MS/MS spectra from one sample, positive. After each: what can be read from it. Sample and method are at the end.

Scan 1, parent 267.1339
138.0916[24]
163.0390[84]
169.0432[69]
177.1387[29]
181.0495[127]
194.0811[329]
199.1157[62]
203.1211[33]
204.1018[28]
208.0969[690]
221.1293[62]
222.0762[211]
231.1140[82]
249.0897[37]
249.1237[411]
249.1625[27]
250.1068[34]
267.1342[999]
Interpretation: C13H19N2O4+; most likely C13H18N2O4 as [M+H]+. No structure assigned. Estimated probability 0.71. RT 149 s.

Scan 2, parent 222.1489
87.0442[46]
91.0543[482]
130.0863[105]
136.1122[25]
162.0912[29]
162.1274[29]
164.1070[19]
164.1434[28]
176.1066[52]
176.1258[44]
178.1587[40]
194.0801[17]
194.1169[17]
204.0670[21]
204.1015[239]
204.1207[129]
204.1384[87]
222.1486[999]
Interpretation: Fragments: 204.1384 C13H18NO+, 176.1066 C11H14NO+, 130.0863 C6H12NO2+, 91.0543 C7H7+. Ion formula C13H20NO2+; adduct and structure open. Estimated probability 1.00. RT 149 s.

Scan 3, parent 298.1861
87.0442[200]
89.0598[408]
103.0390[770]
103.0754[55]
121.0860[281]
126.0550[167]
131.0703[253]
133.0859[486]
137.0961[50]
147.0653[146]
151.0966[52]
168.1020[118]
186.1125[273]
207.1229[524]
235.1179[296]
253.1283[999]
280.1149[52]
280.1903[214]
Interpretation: Fragments: 253.1283 C10H21O7+, 207.1229 C9H19O5+, 103.0390 C4H7O3+. Ion formula C12H28NO7+; adduct and structure open. Estimated probability 0.96. RT 150 s.

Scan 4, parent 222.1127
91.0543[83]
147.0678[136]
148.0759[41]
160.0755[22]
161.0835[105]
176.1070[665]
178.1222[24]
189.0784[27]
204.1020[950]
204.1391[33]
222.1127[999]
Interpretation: Fragments: 204.1020 C12H14NO2+, 176.1070 C11H14NO+, 91.0543 C7H7+. C12H16NO3+; most likely C12H15NO3 as [M+H]+. No structure assigned. Estimated probability 0.92. RT 152 s.

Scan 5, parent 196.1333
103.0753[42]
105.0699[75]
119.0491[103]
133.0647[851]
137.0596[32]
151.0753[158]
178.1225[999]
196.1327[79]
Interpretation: Main product ions: 178.1225 C11H16NO+, 151.0753 C9H11O2+, 133.0647 C9H9O+. Ion formula C11H18NO2+; adduct and structure open. Estimated probability 1.00. RT 157 s.

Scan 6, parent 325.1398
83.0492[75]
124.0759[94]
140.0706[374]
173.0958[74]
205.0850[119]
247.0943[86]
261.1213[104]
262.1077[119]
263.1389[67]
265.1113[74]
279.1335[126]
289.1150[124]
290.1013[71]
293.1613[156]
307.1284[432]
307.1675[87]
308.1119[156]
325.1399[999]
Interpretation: Fragment formulas: 308.1119 C15H18NO6+, 307.1284 C15H19N2O5+, 279.1335 C14H19N2O4+, 262.1077 C14H16NO4+, 205.0850 C12H13O3+, 140.0706 C7H10NO2+. Ion formula C15H21N2O6+; adduct and structure open. Estimated probability 0.99. RT 160 s.

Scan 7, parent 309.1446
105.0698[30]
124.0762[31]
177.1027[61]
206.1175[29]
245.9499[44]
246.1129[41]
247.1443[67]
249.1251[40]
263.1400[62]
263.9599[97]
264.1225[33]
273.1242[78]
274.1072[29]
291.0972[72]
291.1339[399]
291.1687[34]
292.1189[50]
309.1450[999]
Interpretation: Fragment formulas: 292.1189 C15H18NO5+, 291.1339 C15H19N2O4+, 273.1242 C15H17N2O3+, 263.1400 C14H19N2O3+, 247.1443 C14H19N2O2+, 177.1027 C10H13N2O+. Ion formula probably C15H21N2O5+. Estimated probability 0.82. RT 161 s.

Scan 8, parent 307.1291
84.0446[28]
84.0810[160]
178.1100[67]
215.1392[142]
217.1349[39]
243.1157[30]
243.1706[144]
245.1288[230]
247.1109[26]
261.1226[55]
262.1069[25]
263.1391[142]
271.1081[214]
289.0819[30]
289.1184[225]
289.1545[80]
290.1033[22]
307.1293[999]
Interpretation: Main product ions: 289.1184 C15H17N2O4+, 245.1288 C14H17N2O2+. Ion formula probably C15H19N2O5+. Estimated probability 0.77. RT 161 s.

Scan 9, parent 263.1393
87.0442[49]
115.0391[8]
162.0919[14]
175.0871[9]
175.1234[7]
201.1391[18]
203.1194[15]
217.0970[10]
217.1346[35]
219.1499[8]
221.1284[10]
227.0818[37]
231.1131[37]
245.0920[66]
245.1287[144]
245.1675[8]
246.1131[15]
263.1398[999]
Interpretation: Ion formula C14H19N2O3+; adduct and structure open. Estimated probability 0.99. RT 162 s.

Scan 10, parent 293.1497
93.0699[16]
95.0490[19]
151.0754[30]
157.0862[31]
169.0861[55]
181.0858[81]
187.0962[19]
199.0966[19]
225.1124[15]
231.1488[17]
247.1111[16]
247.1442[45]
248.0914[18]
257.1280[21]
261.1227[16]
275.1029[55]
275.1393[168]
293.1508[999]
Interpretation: Main product ions: 275.1393 C15H19N2O3+, 181.0858 C10H13O3+, 169.0861 C9H13O3+. Ion formula C15H21N2O4+; adduct and structure open. Estimated probability 0.99. RT 162 s.
Candidates for C15H20N2O4 [M+H]+, with the chance of each: Epiderstatin, CC1CC(C)C(O)=NC1=CC(=O)CC1CC(=O)N=C(O)C1 (0.27); other (0.73)

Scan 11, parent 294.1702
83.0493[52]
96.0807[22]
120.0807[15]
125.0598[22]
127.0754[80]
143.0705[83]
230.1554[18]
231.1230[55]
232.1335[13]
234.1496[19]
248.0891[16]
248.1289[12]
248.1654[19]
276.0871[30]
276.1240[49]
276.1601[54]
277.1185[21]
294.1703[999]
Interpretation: Main product ions: 276.1601 C16H22NO3+, 143.0705 C7H11O3+, 127.0754 C7H11O2+. Ion formula C16H24NO4+; adduct and structure open. Estimated probability 0.99. RT 162 s.

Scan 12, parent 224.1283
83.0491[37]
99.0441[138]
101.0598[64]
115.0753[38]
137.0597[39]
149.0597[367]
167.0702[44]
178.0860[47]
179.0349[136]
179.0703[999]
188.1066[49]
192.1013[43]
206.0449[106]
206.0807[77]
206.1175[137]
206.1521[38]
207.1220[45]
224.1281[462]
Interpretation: Peaks explained: 206.1175 C12H16NO2+, 179.0703 C10H11O3+, 149.0597 C9H9O2+, 99.0441 C5H7O2+. Ion formula C12H18NO3+; adduct and structure open. Estimated probability 1.00. RT 164 s.

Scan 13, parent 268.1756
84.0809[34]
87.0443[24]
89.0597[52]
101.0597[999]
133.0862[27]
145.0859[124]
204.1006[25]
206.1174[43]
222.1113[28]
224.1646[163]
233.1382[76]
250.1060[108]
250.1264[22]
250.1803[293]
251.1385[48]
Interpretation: Fragments: 233.1382 C11H21O5+, 145.0859 C7H13O3+, 101.0597 C5H9O2+, 89.0597 C4H9O2+. C11H26NO6+; most likely C11H22O6 as [M+NH4]+. No structure assigned. Estimated probability 0.97. RT 174 s.

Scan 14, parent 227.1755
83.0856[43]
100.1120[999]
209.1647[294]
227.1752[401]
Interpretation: Assigned ions: 209.1647 C12H21N2O+, 100.1120 C6H14N+, 83.0856 C6H11+. Ion formula C12H23N2O2+; adduct and structure open. Estimated probability 1.00. RT 174 s.

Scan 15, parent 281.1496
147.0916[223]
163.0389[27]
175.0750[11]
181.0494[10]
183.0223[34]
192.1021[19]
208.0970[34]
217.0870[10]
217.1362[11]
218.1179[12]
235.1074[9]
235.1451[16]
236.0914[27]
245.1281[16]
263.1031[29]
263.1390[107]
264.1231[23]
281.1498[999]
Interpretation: Fragments: 263.1390 C14H19N2O3+, 236.0914 C12H14NO4+, 208.0970 C11H14NO3+, 147.0916 C9H11N2+. Ion formula C14H21N2O4+; adduct and structure open. Estimated probability 0.91. RT 177 s.

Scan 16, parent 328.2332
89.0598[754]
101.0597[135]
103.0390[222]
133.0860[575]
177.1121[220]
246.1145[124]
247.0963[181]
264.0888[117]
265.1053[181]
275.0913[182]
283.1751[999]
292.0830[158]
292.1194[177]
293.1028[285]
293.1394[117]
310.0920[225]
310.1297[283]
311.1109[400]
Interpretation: Fragments: 283.1751 C12H27O7+, 89.0598 C4H9O2+. C14H34NO7+; most likely C14H30O7 as [M+NH4]+. No structure assigned. Class: Organooxygen compounds. Estimated probability 0.96. RT 178 s.

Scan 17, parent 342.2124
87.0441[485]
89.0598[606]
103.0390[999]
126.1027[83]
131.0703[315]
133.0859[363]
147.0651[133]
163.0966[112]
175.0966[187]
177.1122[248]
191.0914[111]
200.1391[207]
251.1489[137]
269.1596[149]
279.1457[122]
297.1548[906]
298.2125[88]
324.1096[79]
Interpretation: Fragments: 297.1548 C12H25O8+, 103.0390 C4H7O3+, 89.0598 C4H9O2+. C14H32NO8+; most likely C14H28O8 as [M+NH4]+. No structure assigned. Estimated probability 0.96. RT 180 s.

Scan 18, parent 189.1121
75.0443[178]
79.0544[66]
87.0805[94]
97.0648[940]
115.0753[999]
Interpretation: Peaks explained: 115.0753 C6H11O2+, 97.0648 C6H9O+. Ion formula C9H17O4+; adduct and structure open. May be an in-source fragment. Estimated probability 1.00. RT 181 s.

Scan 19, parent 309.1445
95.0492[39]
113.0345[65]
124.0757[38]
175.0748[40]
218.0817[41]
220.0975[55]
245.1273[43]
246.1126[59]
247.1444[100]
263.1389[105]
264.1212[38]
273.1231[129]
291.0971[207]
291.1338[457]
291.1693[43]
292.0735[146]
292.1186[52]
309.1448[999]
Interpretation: Assigned ions: 291.1338 C15H19N2O4+, 273.1231 C15H17N2O3+, 263.1389 C14H19N2O3+. Ion formula C15H21N2O5+; adduct and structure open. Estimated probability 0.99. RT 182 s.

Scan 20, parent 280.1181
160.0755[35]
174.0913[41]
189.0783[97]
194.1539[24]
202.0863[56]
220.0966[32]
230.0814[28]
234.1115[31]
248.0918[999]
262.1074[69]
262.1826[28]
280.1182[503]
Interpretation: Main product ions: 262.1074 C14H16NO4+, 248.0918 C13H14NO4+. Ion formula C14H18NO5+; adduct and structure open. Estimated probability 1.00. RT 183 s.

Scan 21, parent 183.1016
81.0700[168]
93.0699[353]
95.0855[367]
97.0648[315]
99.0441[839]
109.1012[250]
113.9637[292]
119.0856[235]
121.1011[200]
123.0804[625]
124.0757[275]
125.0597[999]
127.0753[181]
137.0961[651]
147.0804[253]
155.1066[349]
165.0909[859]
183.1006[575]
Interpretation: Fragment formulas: 165.0909 C10H13O2+, 137.0961 C9H13O+, 125.0597 C7H9O2+, 123.0804 C8H11O+, 99.0441 C5H7O2+, 95.0855 C7H11+. Ion formula C10H15O3+; adduct and structure open. Estimated probability 1.00. RT 186 s.

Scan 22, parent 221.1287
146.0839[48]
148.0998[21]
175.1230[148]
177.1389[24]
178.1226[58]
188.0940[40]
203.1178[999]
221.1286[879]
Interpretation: Main product ions: 203.1178 C12H15N2O+, 178.1226 C11H16NO+, 175.1230 C11H15N2+. C12H17N2O2+; most likely C12H16N2O2 as [M+H]+. No structure assigned. Estimated probability 0.74. RT 188 s.

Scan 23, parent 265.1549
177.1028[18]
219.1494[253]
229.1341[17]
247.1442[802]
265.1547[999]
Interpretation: Main product ions: 247.1442 C14H19N2O2+, 219.1494 C13H19N2O+. Ion formula C14H21N2O3+; adduct and structure open. Estimated probability 1.00. RT 190 s.

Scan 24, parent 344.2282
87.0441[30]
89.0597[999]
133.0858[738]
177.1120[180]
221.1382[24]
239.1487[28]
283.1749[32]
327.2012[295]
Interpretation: Fragments: 327.2012 C14H31O8+, 177.1120 C8H17O4+, 133.0858 C6H13O3+, 89.0597 C4H9O2+. C14H30O8, seen as [M+NH4]+; assigned to heptaethylene glycol, OCCOCCOCCOCCOCCOCCOCCO. Class: Organooxygen compounds. Estimated probability 0.96. RT 197 s.
Candidates for C14H30O8 [M+NH4]+, with the chance of each: heptaethylene glycol, OCCOCCOCCOCCOCCOCCOCCO (0.96); other (0.04)

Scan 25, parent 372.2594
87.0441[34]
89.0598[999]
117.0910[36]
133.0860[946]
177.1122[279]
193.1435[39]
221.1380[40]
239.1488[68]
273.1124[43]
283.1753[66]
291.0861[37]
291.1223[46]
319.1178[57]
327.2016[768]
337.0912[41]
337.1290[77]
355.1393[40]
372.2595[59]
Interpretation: Fragment formulas: 327.2016 C14H31O8+, 133.0860 C6H13O3+, 89.0598 C4H9O2+. C16H38NO8+; most likely C16H34O8 as [M+NH4]+. No structure assigned. Class: Organooxygen compounds. Estimated probability 0.96. RT 199 s.
Candidates for C16H34O8 [M+NH4]+, with the chance of each: CCOCCOCCOCCOCCOCCOCCOCCO (0.20); other (0.80)

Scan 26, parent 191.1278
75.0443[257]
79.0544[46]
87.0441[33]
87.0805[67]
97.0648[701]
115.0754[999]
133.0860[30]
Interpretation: Fragments: 115.0754 C6H11O2+, 97.0648 C6H9O+, 87.0805 C5H11O+, 79.0544 C6H7+, 75.0443 C3H7O2+. Ion formula C9H19O4+; adduct and structure open. Estimated probability 1.00. RT 200 s.

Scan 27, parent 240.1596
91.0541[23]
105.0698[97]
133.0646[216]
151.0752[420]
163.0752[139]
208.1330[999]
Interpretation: Peaks explained: 208.1330 C12H18NO2+, 151.0752 C9H11O2+. C13H22NO3+; most likely C13H21NO3 as [M+H]+. No structure assigned. Estimated probability 0.97. RT 200 s.

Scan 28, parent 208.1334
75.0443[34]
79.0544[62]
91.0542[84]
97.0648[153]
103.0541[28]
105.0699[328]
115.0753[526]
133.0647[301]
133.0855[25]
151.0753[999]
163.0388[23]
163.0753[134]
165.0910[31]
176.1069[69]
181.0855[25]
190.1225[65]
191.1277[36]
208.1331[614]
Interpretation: Fragment formulas: 151.0753 C9H11O2+, 133.0647 C9H9O+, 115.0753 C6H11O2+, 105.0699 C8H9+. Ion formula C12H18NO2+; adduct and structure open. Estimated probability 0.95. RT 201 s.

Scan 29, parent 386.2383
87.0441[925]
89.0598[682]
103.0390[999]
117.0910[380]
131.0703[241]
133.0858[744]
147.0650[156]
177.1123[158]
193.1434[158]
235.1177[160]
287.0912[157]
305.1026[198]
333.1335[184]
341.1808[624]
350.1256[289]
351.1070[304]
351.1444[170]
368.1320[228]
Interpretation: Fragment formulas: 341.1808 C14H29O9+, 133.0858 C6H13O3+, 117.0910 C6H13O2+, 103.0390 C4H7O3+, 89.0598 C4H9O2+, 87.0441 C4H7O2+. C16H36NO9+; most likely C16H32O9 as [M+NH4]+. No structure assigned. Estimated probability 0.93. RT 204 s.
Candidates for C16H32O9 [M+NH4]+, with the chance of each: CCOC(=O)COCCOCCOCCOCCOCCOCCO (0.15); other (0.85)

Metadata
Source given for the study: environmental samples
Acquired on: Q Exactive
Preparation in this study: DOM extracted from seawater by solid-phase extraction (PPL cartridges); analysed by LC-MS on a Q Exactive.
This injection: extract: solid-phase extraction (PPL); method: Q Exactive LC-MS; material: coral reef seawater dissolved organic matter; setting: coral reef
Title: DOM - Curacao Coral Reef
